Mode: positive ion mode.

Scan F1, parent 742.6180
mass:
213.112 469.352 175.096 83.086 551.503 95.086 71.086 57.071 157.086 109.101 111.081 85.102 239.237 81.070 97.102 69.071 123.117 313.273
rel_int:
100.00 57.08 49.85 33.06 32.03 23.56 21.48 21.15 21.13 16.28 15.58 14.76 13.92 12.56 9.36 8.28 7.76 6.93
Ion C43H84NO8+, likely [M+NH4]+ of C43H80O8; structure open. Likely class: Glycerolipids. Retention 1524 s.
Peak formulas, by exact mass: 57.071 = C4H9+; 69.071 = C5H9+; 71.086 = C5H11+; 81.070 = C6H9+; 83.086 = C6H11+; 85.102 = C6H13+; 95.086 = C7H11+; 97.102 = C7H13+; 109.101 = C8H13+; 111.081 = C7H11O+; 123.117 = C9H15+; 157.086 = C8H13O3+; 175.096 = C8H15O4+; 213.112 = C11H17O4+; 239.237 = C16H31O+; 469.352 = C27H49O6+; 551.503 = C35H67O4+ (loss of C8H17NO4)

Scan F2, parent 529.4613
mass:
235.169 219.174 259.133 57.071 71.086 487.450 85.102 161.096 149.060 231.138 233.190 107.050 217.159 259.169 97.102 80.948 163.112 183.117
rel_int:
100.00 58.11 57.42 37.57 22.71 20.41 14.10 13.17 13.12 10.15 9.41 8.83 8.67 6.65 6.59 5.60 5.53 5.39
Ion formula probably C35H61O3+. Retention 1504 s.
Ranked candidates: CCCCCCCCCCCCCCCCCCOC(=O)CC(O)c1cc(C(C)(C)C)c(O)c(C(C)(C)C)c1 as [M+H-H2O]+: 0.30; CCCCCCCCCCCCCCCCCCOC(=O)C=Cc1cc(C(C)(C)C)c(O)c(C(C)(C)C)c1 as [M+H]+: 0.12; none of these: 0.58
Peak formulas, by exact mass: 57.071 = C4H9+; 71.086 = C5H11+; 85.102 = C6H13+; 97.102 = C7H13+; 107.050 = C7H7O+; 149.060 = C9H9O2+; 161.096 = C11H13O+; 163.112 = C11H15O+; 183.117 = C14H15+; 217.159 = C15H21O+; 219.174 = C15H23O+; 231.138 = C15H19O2+; 233.190 = C16H25O+; 235.169 = C15H23O2+; 259.169 = C17H23O2+; 487.450 = C33H59O2+ (loss of C2H2O)

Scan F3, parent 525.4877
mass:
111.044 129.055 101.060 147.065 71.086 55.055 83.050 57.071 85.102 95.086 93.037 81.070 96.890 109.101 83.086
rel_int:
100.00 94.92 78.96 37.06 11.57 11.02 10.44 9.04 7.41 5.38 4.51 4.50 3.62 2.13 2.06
Ion formula probably C33H65O4+. Likely class: Fatty Acyls. Retention 1514 s.
Peak formulas, by exact mass: 55.055 = C4H7+; 57.071 = C4H9+; 71.086 = C5H11+; 81.070 = C6H9+; 83.050 = C5H7O+; 85.102 = C6H13+; 95.086 = C7H11+; 101.060 = C5H9O2+; 111.044 = C6H7O2+; 129.055 = C6H9O3+; 147.065 = C6H11O4+

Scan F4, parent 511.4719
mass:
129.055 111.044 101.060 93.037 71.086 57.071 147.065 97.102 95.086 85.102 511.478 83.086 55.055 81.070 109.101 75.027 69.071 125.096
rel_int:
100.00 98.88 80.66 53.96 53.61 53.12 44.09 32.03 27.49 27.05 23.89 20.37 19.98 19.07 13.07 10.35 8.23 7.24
The ion is C32H63O4+. Likely class: Fatty Acyls. Retention 1485 s.
Peak formulas, by exact mass: 55.055 = C4H7+; 57.071 = C4H9+; 69.071 = C5H9+; 71.086 = C5H11+; 81.070 = C6H9+; 83.086 = C6H11+; 85.102 = C6H13+; 95.086 = C7H11+; 97.102 = C7H13+; 101.060 = C5H9O2+; 109.101 = C8H13+; 111.044 = C6H7O2+; 125.096 = C8H13O+; 129.055 = C6H9O3+; 147.065 = C6H11O4+; 511.478 = C32H63O4+ (precursor)

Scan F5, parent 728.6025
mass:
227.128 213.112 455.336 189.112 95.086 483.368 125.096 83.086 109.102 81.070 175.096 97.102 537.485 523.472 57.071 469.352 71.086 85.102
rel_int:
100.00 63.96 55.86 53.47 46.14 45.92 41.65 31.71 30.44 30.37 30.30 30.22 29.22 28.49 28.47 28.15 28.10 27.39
Ion C42H82NO8+, likely [M+NH4]+ of C42H78O8; structure open. Likely class: Glycerolipids. Retention 1501 s.
Peak formulas, by exact mass: 57.071 = C4H9+; 71.086 = C5H11+; 81.070 = C6H9+; 83.086 = C6H11+; 85.102 = C6H13+; 95.086 = C7H11+; 97.102 = C7H13+; 109.102 = C8H13+; 125.096 = C8H13O+; 175.096 = C8H15O4+; 189.112 = C9H17O4+; 213.112 = C11H17O4+; 227.128 = C12H19O4+; 455.336 = C26H47O6+; 469.352 = C27H49O6+; 483.368 = C28H51O6+; 523.472 = C33H63O4+

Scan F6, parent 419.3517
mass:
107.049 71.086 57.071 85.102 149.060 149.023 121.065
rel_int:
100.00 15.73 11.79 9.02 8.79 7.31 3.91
The ion is C27H47O3+. Likely class: Fatty Acyls. Retention 1518 s.
Peak formulas, by exact mass: 57.071 = C4H9+; 71.086 = C5H11+; 85.102 = C6H13+; 107.049 = C7H7O+; 149.060 = C9H9O2+

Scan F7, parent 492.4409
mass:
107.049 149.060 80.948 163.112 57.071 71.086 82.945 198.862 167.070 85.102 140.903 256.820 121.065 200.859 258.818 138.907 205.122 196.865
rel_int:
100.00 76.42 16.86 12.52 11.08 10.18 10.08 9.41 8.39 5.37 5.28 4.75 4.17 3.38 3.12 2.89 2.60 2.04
Ion C31H58NO3+, likely [M+NH4]+ of C31H54O3; structure open. Likely class: Fatty Acyls. Retention 1514 s.
Ranked candidates for C31H54O3 [M+NH4]+: octadecyl 3-(3-tert-butyl-4-hydroxyphenyl)propanoate, CCCCCCCCCCCCCCCCCCOC(=O)CCc1ccc(O)c(C(C)(C)C)c1: 0.15; tetradecyl 3-(3,5-ditert-butyl-4-hydroxyphenyl)propanoate, CCCCCCCCCCCCCCOC(=O)CCc1cc(C(C)(C)C)c(O)c(C(C)(C)C)c1: 0.15; none of these: 0.70
Peak formulas, by exact mass: 57.071 = C4H9+; 71.086 = C5H11+; 85.102 = C6H13+; 107.049 = C7H7O+; 121.065 = C8H9O+; 149.060 = C9H9O2+; 163.112 = C11H15O+; 167.070 = C9H11O3+

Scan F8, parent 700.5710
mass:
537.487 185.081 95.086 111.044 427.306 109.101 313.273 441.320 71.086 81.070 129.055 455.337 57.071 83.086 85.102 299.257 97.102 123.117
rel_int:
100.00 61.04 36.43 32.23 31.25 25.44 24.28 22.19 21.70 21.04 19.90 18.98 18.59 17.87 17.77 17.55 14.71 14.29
Ion formula probably C40H78NO8+. Retention 1485 s.
Peak formulas, by exact mass: 57.071 = C4H9+; 71.086 = C5H11+; 81.070 = C6H9+; 83.086 = C6H11+; 85.102 = C6H13+; 95.086 = C7H11+; 97.102 = C7H13+; 109.101 = C8H13+; 111.044 = C6H7O2+; 123.117 = C9H15+; 129.055 = C6H9O3+; 185.081 = C9H13O4+; 427.306 = C24H43O6+; 455.337 = C26H47O6+; 537.487 = C34H65O4+ (loss of C6H13NO4)

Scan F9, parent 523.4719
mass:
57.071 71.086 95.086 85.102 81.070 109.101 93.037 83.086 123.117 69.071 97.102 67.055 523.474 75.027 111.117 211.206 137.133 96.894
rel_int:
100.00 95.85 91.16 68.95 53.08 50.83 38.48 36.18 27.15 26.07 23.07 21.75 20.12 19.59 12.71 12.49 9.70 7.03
Ion C33H63O4+, likely [M+H-H2O]+ of C33H64O5; structure open. Likely class: Glycerolipids. Retention 1485 s.
Peak formulas, by exact mass: 57.071 = C4H9+; 67.055 = C5H7+; 69.071 = C5H9+; 71.086 = C5H11+; 81.070 = C6H9+; 83.086 = C6H11+; 85.102 = C6H13+; 95.086 = C7H11+; 97.102 = C7H13+; 109.101 = C8H13+; 111.117 = C8H15+; 123.117 = C9H15+; 137.133 = C10H17+; 211.206 = C14H27O+; 523.474 = C33H63O4+ (precursor)

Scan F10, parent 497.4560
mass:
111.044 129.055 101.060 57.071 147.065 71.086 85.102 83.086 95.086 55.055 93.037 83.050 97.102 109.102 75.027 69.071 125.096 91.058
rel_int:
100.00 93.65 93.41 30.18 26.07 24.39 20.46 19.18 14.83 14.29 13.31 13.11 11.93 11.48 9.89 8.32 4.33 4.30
The ion is C31H61O4+. Likely class: Fatty Acyls. Retention 1521 s.
Peak formulas, by exact mass: 55.055 = C4H7+; 57.071 = C4H9+; 69.071 = C5H9+; 71.086 = C5H11+; 83.050 = C5H7O+; 83.086 = C6H11+; 85.102 = C6H13+; 95.086 = C7H11+; 97.102 = C7H13+; 101.060 = C5H9O2+; 109.102 = C8H13+; 111.044 = C6H7O2+; 125.096 = C8H13O+; 129.055 = C6H9O3+; 147.065 = C6H11O4+

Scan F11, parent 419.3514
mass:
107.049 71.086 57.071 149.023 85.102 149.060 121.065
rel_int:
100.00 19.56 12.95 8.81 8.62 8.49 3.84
The ion is C27H47O3+. Likely class: Fatty Acyls. Retention 1481 s.
Peak formulas, by exact mass: 57.071 = C4H9+; 71.086 = C5H11+; 85.102 = C6H13+; 107.049 = C7H7O+; 149.060 = C9H9O2+

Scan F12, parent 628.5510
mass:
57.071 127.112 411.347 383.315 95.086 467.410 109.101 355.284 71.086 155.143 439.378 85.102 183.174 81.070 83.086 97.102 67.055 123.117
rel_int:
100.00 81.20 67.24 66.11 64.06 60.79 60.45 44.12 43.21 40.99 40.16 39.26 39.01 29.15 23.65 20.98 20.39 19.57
Level 3: TG 34:0 | C37H70O6 | [M+NH4]+. Retention 1534 s.
Peak formulas, by exact mass: 57.071 = C4H9+; 67.055 = C5H7+; 71.086 = C5H11+; 81.070 = C6H9+; 83.086 = C6H11+; 85.102 = C6H13+; 95.086 = C7H11+; 97.102 = C7H13+; 109.101 = C8H13+; 123.117 = C9H15+; 127.112 = C8H15O+; 155.143 = C10H19O+; 183.174 = C12H23O+; 355.284 = C21H39O4+; 383.315 = C23H43O4+; 411.347 = C25H47O4+; 439.378 = C27H51O4+ (loss of C10H23NO2); 467.410 = C29H55O4+ (loss of C8H19NO2)

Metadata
MS platform: Q Exactive
Study design: Spatial metabolomics of deep-sea mussel gill tissue hosting intracellular symbiotic bacteria. The UPLC-MS/MS assay profiles gill filament extracts from several Bathymodiolus and related mussel species, alongside blanks.
Sample: run type: blank
Dataset: MetaboLights MTBLS746 - GNPS Spatial metabolomics of in situ, host-microbe interactions (UPLC-MS/MS assay)
Accession: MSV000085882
